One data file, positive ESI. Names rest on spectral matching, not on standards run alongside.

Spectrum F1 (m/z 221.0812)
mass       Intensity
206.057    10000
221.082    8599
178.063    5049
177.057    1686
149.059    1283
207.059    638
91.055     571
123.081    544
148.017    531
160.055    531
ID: Composition C12H13O4+; not identified further. Confidence 1.00. Observed at 0.3 min.

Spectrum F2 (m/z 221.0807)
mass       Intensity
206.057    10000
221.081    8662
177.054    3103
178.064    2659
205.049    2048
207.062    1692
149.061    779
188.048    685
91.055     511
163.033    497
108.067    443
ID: [M+H]+ of C12H12O4. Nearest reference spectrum Eugenitin, COc1cc2oc(C)cc(=O)c2c(O)c1C; the fit is partial, so an isomer is as likely. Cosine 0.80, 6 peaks. Observed at 0.7 min.

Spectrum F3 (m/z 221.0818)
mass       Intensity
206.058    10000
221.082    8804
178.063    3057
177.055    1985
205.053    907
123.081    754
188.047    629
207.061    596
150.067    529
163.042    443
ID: Formula C12H12O4, ion [M+H]+. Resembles Eugenitin (COc1cc2oc(C)cc(=O)c2c(O)c1C) but not peak for peak; possibly an isomer. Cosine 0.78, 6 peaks. Observed at 1.4 min.

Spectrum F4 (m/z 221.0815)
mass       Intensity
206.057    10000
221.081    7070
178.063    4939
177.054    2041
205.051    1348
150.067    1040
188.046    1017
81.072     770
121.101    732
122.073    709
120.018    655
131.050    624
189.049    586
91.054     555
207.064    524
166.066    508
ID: Tentative: Eugenitin (C12H12O4, [M+H]+), COc1cc2oc(C)cc(=O)c2c(O)c1C, or a close isomer. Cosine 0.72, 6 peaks. Observed at 1.5 min.

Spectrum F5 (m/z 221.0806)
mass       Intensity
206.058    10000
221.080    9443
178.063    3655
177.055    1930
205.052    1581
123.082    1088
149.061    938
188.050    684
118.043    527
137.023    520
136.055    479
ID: C12H12O4, [M+H]+: Eugenitin or an isomer (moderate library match). COc1cc2oc(C)cc(=O)c2c(O)c1C. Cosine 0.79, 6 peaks. Observed at 2.2 min.

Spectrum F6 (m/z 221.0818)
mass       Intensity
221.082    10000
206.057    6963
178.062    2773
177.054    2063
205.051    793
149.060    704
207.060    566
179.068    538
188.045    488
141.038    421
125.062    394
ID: Tentative: Eugenitin (C12H12O4, [M+H]+), COc1cc2oc(C)cc(=O)c2c(O)c1C, or a close isomer. Belongs to Benzopyrans. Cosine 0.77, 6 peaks. Observed at 2.3 min.

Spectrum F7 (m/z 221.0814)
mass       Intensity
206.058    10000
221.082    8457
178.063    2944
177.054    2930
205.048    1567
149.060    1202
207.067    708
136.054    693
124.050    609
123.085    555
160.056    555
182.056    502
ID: Composition C12H13O4+; not identified further. Class: Benzopyrans. Confidence 1.00. Observed at 2.3 min.

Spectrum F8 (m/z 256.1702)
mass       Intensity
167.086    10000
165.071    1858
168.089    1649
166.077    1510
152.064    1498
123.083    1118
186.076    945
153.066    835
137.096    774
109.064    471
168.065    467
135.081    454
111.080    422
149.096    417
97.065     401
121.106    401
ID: Composition C17H22NO+; not identified further. Confidence 1.00. Observed at 3.4 min.

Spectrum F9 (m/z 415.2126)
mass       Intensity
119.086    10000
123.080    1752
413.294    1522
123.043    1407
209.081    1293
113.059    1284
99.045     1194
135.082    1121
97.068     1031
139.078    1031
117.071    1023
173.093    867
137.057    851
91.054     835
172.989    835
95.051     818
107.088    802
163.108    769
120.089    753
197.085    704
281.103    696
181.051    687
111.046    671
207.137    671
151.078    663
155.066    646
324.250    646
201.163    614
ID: Composition C24H31O6+; not identified further. Confidence 0.97. Observed at 4.6 min.

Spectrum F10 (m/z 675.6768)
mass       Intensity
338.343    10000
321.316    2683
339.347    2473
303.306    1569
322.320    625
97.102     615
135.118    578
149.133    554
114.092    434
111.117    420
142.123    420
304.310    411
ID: Composition C44H87N2O2+; not identified further. Class: Fatty Acyls. Confidence 0.99. Observed at 6.8 min.

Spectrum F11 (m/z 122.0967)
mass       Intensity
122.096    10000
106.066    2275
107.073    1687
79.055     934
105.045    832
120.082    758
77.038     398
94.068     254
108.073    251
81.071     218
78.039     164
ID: Likely formula C8H11N ([M+H]+, ion C8H12N+). Class: Pyridines and derivatives. Confidence 1.00. Observed at 7.2 min.
Ranked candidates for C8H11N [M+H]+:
- 2,4,6-Trimethylpyridine, Cc1cc(C)nc(C)c1 (0.38)
- 2,3,6-trimethylpyridine, Cc1ccc(C)c(C)n1 (0.04)
- something else (0.58)

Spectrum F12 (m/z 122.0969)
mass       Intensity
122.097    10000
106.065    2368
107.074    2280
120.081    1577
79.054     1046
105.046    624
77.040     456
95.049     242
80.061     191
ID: Likely formula C8H11N ([M+H]+, ion C8H12N+). Class: Pyridines and derivatives. Confidence 1.00. Observed at 7.2 min.
Ranked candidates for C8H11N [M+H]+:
- 2,4,6-Trimethylpyridine, Cc1cc(C)nc(C)c1 (0.38)
- 2,3,6-trimethylpyridine, Cc1ccc(C)c(C)n1 (0.04)
- something else (0.58)

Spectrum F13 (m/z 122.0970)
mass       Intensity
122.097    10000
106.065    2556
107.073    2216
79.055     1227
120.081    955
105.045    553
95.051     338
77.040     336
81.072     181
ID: Composition C8H12N+; not identified further. Class: Pyridines and derivatives. Confidence 1.00. Observed at 7.7 min.

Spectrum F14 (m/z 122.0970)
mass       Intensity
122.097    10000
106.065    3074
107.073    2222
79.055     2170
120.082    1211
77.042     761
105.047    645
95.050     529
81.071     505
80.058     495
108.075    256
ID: Likely formula C8H11N ([M+H]+, ion C8H12N+). Class: Pyridines and derivatives. Confidence 1.00. Observed at 7.8 min.
Ranked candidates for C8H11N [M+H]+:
- 2,4,6-Trimethylpyridine, Cc1cc(C)nc(C)c1 (0.38)
- 2,3,6-trimethylpyridine, Cc1ccc(C)c(C)n1 (0.04)
- something else (0.58)

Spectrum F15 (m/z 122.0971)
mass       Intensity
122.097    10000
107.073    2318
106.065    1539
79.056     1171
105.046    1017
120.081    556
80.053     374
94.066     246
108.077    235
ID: Likely formula C8H11N ([M+H]+, ion C8H12N+). Class: Pyridines and derivatives. Confidence 0.99. Observed at 8.4 min.
Ranked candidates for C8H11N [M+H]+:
- 2,4,6-Trimethylpyridine, Cc1cc(C)nc(C)c1 (0.38)
- 2,3,6-trimethylpyridine, Cc1ccc(C)c(C)n1 (0.04)
- something else (0.58)

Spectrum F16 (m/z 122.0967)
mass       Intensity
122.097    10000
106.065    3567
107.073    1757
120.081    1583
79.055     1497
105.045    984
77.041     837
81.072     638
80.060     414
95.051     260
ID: Likely formula C8H11N ([M+H]+, ion C8H12N+). Class: Pyridines and derivatives. Confidence 1.00. Observed at 8.5 min.
Ranked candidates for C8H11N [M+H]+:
- 2,4,6-Trimethylpyridine, Cc1cc(C)nc(C)c1 (0.38)
- 2,3,6-trimethylpyridine, Cc1ccc(C)c(C)n1 (0.04)
- something else (0.58)

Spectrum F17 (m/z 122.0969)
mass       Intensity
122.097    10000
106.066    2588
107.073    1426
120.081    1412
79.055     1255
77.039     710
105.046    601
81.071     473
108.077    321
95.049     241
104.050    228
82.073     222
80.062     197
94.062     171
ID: Likely formula C8H11N ([M+H]+, ion C8H12N+). Class: Pyridines and derivatives. Confidence 1.00. Observed at 9.0 min.
Ranked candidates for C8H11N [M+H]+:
- 2,4,6-Trimethylpyridine, Cc1cc(C)nc(C)c1 (0.38)
- 2,3,6-trimethylpyridine, Cc1ccc(C)c(C)n1 (0.04)
- something else (0.58)

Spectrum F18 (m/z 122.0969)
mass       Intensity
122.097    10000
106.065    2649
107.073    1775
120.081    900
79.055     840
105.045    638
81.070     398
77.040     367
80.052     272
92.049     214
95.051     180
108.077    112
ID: Likely formula C8H11N ([M+H]+, ion C8H12N+). Class: Pyridines and derivatives. Confidence 1.00. Observed at 9.0 min.
Ranked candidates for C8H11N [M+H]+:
- 2,4,6-Trimethylpyridine, Cc1cc(C)nc(C)c1 (0.38)
- 2,3,6-trimethylpyridine, Cc1ccc(C)c(C)n1 (0.04)
- something else (0.58)

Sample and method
Mass spectrometer: impact HD
Run type: blank
Data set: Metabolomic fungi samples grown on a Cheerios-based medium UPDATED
